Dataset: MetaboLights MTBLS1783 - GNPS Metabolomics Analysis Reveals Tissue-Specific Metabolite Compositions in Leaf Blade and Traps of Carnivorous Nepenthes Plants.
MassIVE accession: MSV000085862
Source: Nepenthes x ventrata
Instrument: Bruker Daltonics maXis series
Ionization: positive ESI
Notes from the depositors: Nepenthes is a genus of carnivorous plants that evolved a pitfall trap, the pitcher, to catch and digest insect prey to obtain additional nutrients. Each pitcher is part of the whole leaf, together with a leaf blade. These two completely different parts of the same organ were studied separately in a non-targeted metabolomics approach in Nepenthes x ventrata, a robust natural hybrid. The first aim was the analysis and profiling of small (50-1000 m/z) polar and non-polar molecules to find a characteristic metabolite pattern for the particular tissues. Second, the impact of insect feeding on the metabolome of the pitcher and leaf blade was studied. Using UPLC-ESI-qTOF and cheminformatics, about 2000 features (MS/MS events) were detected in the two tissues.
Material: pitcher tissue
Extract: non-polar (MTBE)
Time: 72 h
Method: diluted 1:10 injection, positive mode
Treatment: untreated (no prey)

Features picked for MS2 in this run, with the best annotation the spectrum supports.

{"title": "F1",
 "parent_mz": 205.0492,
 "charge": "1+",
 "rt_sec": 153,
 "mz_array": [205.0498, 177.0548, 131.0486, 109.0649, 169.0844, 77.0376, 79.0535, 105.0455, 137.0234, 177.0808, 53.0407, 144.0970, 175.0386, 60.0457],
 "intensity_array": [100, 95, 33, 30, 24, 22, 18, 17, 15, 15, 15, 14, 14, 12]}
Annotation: Ion formula C11H9O4+; adduct and structure open. Confidence 0.99.
Fragment ions: 77.0376 C6H5+; 131.0486 C9H7O+ (C2H2O3 lost); 137.0234 C7H5O3+ (C4H4O lost); 175.0386 C10H7O3+ (CH2O lost); 177.0548 C10H9O3+ (CO lost); 205.0498 C11H9O4+ (precursor)

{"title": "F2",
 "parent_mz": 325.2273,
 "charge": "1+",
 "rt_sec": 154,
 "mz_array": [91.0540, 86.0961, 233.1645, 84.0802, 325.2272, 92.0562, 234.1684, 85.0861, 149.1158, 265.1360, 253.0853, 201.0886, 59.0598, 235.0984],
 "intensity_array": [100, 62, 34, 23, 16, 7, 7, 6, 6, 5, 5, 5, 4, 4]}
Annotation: [M]+ of C21H29N2O: Denatonium, CC[N+](CC)(CC(=O)Nc1c(C)cccc1C)Cc1ccccc1, or an isomer much like it. Class: Carboxylic acids and derivatives. Confidence 0.93.
Chance of each structure for C21H29N2O [M]+: 0.44 Denatonium, CC[N+](CC)(CC(=O)Nc1c(C)cccc1C)Cc1ccccc1; 0.56 not listed
Fragment ions: 59.0598 C2H7N2+; 84.0802 C5H10N+; 86.0961 C5H12N+; 91.0540 C7H7+; 233.1645 C14H21N2O+ (C7H8 lost); 325.2272 C21H29N2O+ (precursor)

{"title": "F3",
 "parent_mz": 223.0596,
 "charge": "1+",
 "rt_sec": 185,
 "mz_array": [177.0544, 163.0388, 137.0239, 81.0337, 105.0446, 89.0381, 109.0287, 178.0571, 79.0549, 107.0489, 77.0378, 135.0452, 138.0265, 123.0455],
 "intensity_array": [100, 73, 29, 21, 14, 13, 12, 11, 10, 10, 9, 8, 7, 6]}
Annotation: C11H11O5+; most likely C11H10O5 as [M+H]+. No structure assigned. Confidence 0.96.
Fragment ions: 77.0378 C6H5+; 79.0549 C6H7+; 81.0337 C5H5O+; 89.0381 C7H5+; 107.0489 C7H7O+; 109.0287 C6H5O2+; 137.0239 C7H5O3+ (C4H6O2 lost); 163.0388 C9H7O3+ (C2H4O2 lost); 177.0544 C10H9O3+ (CH2O2 lost)

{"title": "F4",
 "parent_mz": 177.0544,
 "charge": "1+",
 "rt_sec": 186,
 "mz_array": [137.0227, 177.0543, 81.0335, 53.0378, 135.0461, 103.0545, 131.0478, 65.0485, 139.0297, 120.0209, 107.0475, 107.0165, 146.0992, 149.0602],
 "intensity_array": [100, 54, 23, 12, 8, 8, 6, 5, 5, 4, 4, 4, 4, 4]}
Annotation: Ion formula C10H9O3+; adduct and structure open. Confidence 1.00.
Fragment ions: 53.0378 C4H5+; 81.0335 C5H5O+ (C5H4O2 lost); 103.0545 C8H7+ (C2H2O3 lost); 137.0227 C7H5O3+ (C3H4 lost); 177.0543 C10H9O3+ (precursor)

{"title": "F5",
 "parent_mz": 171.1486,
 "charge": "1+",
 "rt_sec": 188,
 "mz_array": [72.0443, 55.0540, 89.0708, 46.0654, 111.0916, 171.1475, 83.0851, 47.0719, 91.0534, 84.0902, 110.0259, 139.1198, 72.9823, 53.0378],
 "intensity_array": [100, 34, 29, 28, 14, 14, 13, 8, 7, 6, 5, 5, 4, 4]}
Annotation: [M+H]+ of C9H18N2O: 3-Cyclohexyl-1,1-dimethylurea, CN(C)C(=O)NC1CCCCC1, or an isomer much like it. Class: Organic carbonic acids and derivatives. Confidence 0.93.
Chance of each structure for C9H18N2O [M+H]+: 0.45 3-Cyclohexyl-1,1-dimethylurea, CN(C)C(=O)NC1CCCCC1; 0.55 not listed
Fragment ions: 46.0654 C2H8N+; 55.0540 C4H7+; 72.0443 C3H6NO+ (C6H13N lost); 83.0851 C6H11+ (C3H8N2O lost); 89.0708 C3H9N2O+ (C6H10 lost); 91.0534 C7H7+ (C2H12N2O lost); 111.0916 C6H11N2+ (C3H8O lost); 171.1475 C9H19N2O+ (precursor)

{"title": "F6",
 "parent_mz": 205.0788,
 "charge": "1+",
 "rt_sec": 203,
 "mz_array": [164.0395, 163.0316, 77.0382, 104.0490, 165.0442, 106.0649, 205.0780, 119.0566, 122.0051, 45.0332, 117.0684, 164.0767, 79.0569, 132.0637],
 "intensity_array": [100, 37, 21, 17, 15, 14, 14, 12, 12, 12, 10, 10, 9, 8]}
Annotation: C11H13N2S+; most likely C11H12N2S as [M+H]+. No structure assigned. Confidence 0.94.
Chance of each structure for C11H12N2S [M+H]+: 0.38 6-methyl-2-prop-2-enylsulfanyl-1H-benzimidazole, C=CCSc1nc2ccc(C)cc2[nH]1; 0.04 4-methyl-2-prop-2-enylsulfanyl-1H-benzimidazole, C=CCSc1nc2c(C)cccc2[nH]1; 0.58 not listed
Fragment ions: 77.0382 C6H5+; 104.0490 C7H6N+; 106.0649 C7H8N+ (C4H5NS lost); 122.0051 C6H4NS+ (C5H9N lost); 163.0316 C8H7N2S+ (C3H6 lost); 164.0395 C8H8N2S+•; 205.0780 C11H13N2S+ (precursor)

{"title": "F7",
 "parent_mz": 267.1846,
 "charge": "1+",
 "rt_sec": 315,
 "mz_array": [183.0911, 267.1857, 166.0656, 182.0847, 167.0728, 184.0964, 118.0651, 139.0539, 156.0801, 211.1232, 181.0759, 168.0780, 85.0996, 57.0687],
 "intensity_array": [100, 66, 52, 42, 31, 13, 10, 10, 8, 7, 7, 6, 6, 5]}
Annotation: C18H23N2+; most likely C18H22N2 as [M+H]+. No structure assigned. Confidence 0.93.
Fragment ions: 118.0651 C8H8N+; 139.0539 C11H7+; 156.0801 C11H10N+; 166.0656 C12H8N+; 167.0728 C12H9N+•; 181.0759 C12H9N2+ (C6H14 lost); 183.0911 C12H11N2+ (C6H12 lost); 211.1232 C14H15N2+ (C4H8 lost); 267.1857 C18H23N2+ (precursor)

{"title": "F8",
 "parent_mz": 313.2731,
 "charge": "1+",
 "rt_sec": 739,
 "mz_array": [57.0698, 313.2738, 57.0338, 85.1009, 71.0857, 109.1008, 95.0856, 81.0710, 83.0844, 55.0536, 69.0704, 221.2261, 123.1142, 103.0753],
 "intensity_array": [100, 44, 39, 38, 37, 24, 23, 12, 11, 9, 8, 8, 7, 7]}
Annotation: Ion formula C19H37O3+; adduct and structure open. Class: Glycerolipids. Confidence 1.00.
Fragment ions: 55.0536 C4H7+; 57.0338 C3H5O+; 57.0698 C4H9+; 69.0704 C5H9+; 71.0857 C5H11+; 83.0844 C6H11+; 85.1009 C6H13+; 95.0856 C7H11+; 103.0753 C5H11O2+; 109.1008 C8H13+; 221.2261 C16H29+ (C3H8O3 lost); 313.2738 C19H37O3+ (precursor)

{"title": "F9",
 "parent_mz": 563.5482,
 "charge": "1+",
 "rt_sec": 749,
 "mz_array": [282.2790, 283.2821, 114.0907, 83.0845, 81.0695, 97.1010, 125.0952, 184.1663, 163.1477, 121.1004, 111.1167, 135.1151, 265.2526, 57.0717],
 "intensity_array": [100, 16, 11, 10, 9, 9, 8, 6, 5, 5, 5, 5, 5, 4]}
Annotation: Ion formula C36H71N2O2+; adduct and structure open. Confidence 0.94.
Fragment ions: 81.0695 C6H9+; 83.0845 C6H11+; 97.1010 C7H13+; 111.1167 C8H15+; 114.0907 C6H12NO+; 121.1004 C9H13+; 125.0952 C8H13O+; 163.1477 C12H19+; 265.2526 C18H33O+; 282.2790 C18H36NO+

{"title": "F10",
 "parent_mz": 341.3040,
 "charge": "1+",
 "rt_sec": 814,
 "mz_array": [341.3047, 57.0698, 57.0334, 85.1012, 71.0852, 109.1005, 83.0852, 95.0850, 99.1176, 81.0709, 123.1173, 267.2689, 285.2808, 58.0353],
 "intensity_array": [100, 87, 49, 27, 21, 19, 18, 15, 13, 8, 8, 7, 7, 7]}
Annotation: Ion formula C21H41O3+; adduct and structure open. Class: Glycerolipids. Confidence 1.00.
Fragment ions: 57.0334 C3H5O+; 57.0698 C4H9+; 71.0852 C5H11+; 83.0852 C6H11+; 85.1012 C6H13+; 95.0850 C7H11+; 99.1176 C7H15+; 109.1005 C8H13+; 123.1173 C9H15+; 341.3047 C21H41O3+ (precursor)

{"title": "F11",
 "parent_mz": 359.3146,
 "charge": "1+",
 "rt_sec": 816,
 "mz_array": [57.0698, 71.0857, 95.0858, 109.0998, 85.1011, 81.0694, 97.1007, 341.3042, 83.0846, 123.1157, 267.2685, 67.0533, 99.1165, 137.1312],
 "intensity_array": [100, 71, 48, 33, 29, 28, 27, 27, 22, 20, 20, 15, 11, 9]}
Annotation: Lipid MG 18:0 (C21H42O4, [M+H]+), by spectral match. (monoacylglycerol).
Fragment ions: 57.0698 C4H9+; 67.0533 C5H7+; 71.0857 C5H11+; 81.0694 C6H9+; 83.0846 C6H11+; 85.1011 C6H13+; 95.0858 C7H11+; 97.1007 C7H13+; 99.1165 C7H15+; 123.1157 C9H15+; 267.2685 C18H35O+ (C3H8O3 lost); 341.3042 C21H41O3+ (H2O lost)

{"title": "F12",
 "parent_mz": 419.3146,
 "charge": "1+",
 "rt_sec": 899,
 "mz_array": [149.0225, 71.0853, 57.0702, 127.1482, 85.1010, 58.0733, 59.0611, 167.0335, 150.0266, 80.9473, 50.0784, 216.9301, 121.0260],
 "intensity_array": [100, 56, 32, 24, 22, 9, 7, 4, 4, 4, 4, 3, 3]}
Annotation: Formula C26H42O4 ([M+H]+), rings plus double bonds: 6. No structure assigned.
Fragment ions: 57.0702 C4H9+; 71.0853 C5H11+; 85.1010 C6H13+; 127.1482 C9H19+; 149.0225 C8H5O3+; 167.0335 C8H7O4+

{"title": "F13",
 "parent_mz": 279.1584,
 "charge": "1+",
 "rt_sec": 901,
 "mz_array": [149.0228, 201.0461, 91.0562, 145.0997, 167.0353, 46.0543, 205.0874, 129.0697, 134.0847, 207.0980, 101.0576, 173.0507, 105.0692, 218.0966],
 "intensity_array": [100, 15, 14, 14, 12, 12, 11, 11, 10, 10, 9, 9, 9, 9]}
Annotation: C16H23O4+; most likely C16H22O4 as [M+H]+. No structure assigned. Class: Benzene and substituted derivatives. Confidence 0.91.
Chance of each structure for C16H22O4 [M+H]+: 0.29 Dibutyl phthalate, CCCCOC(=O)c1ccccc1C(=O)OCCCC; 0.05 Diisobutyl phthalate, CC(C)COC(=O)c1ccccc1C(=O)OCC(C)C; 0.66 not listed
Fragment ions: 105.0692 C8H9+; 129.0697 C10H9+; 149.0228 C8H5O3+

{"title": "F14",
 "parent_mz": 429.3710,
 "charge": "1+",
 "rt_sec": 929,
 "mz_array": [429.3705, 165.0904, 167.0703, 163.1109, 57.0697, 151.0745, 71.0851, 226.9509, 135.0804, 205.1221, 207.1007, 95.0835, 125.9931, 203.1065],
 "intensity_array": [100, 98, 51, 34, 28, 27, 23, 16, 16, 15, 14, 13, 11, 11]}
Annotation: Ion formula C29H49O2+; adduct and structure open. Confidence 0.97.
Fragment ions: 57.0697 C4H9+; 71.0851 C5H11+; 135.0804 C9H11O+; 151.0745 C9H11O2+; 163.1109 C11H15O+; 165.0904 C10H13O2+; 203.1065 C13H15O2+; 205.1221 C13H17O2+; 429.3705 C29H49O2+ (precursor)

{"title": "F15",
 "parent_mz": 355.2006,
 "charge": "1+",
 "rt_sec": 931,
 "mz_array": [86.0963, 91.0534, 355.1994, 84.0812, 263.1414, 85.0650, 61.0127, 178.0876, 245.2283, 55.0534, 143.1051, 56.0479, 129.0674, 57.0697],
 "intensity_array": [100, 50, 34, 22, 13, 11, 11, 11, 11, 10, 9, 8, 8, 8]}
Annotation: Ion formula C21H27N2O3+; adduct and structure open. Confidence 0.98.
Fragment ions: 55.0534 C4H7+; 57.0697 C4H9+; 84.0812 C5H10N+; 85.0650 C5H9O+; 86.0963 C5H12N+; 91.0534 C7H7+; 355.1994 C21H27N2O3+ (precursor)

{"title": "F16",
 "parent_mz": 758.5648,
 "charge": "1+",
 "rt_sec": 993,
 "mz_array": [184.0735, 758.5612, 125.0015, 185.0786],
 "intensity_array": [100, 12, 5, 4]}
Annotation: PC 34:2, C42H80NO8P, [M+H]+; phosphatidylcholine by its class-specific fragments.
Fragment ions: 184.0735 C5H15NO4P+; 758.5612 C42H81NO8P+ (precursor)

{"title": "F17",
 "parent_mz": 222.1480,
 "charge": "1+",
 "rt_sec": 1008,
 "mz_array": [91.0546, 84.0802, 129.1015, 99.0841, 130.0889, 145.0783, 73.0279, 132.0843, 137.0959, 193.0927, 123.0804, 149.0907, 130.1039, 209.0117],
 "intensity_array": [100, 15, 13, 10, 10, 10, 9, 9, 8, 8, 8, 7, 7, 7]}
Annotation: Ion formula C13H20NO2+; adduct and structure open. Confidence 0.92.
Fragment ions: 73.0279 C3H5O2+; 84.0802 C5H10N+; 91.0546 C7H7+; 123.0804 C8H11O+ (C5H9NO lost); 137.0959 C9H13O+ (C4H7NO lost)

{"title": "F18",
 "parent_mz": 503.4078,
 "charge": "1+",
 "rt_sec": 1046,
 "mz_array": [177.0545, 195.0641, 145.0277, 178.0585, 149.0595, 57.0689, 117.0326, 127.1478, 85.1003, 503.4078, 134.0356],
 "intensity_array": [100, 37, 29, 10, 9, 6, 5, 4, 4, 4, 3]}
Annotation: Ion formula C32H55O4+; adduct and structure open. Class: Cinnamic acids and derivatives. Confidence 0.96.
Fragment ions: 57.0689 C4H9+; 85.1003 C6H13+; 117.0326 C8H5O+; 127.1478 C9H19+; 145.0277 C9H5O2+; 149.0595 C9H9O2+; 177.0545 C10H9O3+; 195.0641 C10H11O4+; 503.4078 C32H55O4+ (precursor)

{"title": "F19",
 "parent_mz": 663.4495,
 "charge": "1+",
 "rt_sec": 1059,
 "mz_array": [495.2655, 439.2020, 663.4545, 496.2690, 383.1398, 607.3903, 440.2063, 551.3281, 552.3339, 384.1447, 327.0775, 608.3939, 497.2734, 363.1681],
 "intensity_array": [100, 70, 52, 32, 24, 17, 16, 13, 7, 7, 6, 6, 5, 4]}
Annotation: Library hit: Tris(2,4-di-tert-butylphenyl)phosphate; C42H63O4P; [M+H]+; C(C)(C)(C)c1cc(C(C)(C)C)ccc1OP(=O)(Oc1ccc(C(C)(C)C)cc1C(C)(C)C)Oc1ccc(C(C)(C)C)cc1C(C)(C)C. Belongs to Organic acids and derivatives / Organic phosphoric acids and derivatives.
Fragment ions: 327.0775 C18H16O4P+; 383.1398 C22H24O4P+; 439.2020 C26H32O4P+; 495.2655 C30H40O4P+; 551.3281 C34H48O4P+; 607.3903 C38H56O4P+ (C4H8 lost); 663.4545 C42H64O4P+ (precursor)

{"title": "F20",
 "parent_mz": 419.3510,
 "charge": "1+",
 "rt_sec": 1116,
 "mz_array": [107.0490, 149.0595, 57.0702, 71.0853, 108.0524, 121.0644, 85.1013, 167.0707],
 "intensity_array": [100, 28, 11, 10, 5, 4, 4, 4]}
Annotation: Ion formula C27H47O3+; adduct and structure open. Class: Fatty Acyls. Confidence 1.00.
Fragment ions: 57.0702 C4H9+; 71.0853 C5H11+; 107.0490 C7H7O+; 121.0644 C8H9O+; 149.0595 C9H9O2+
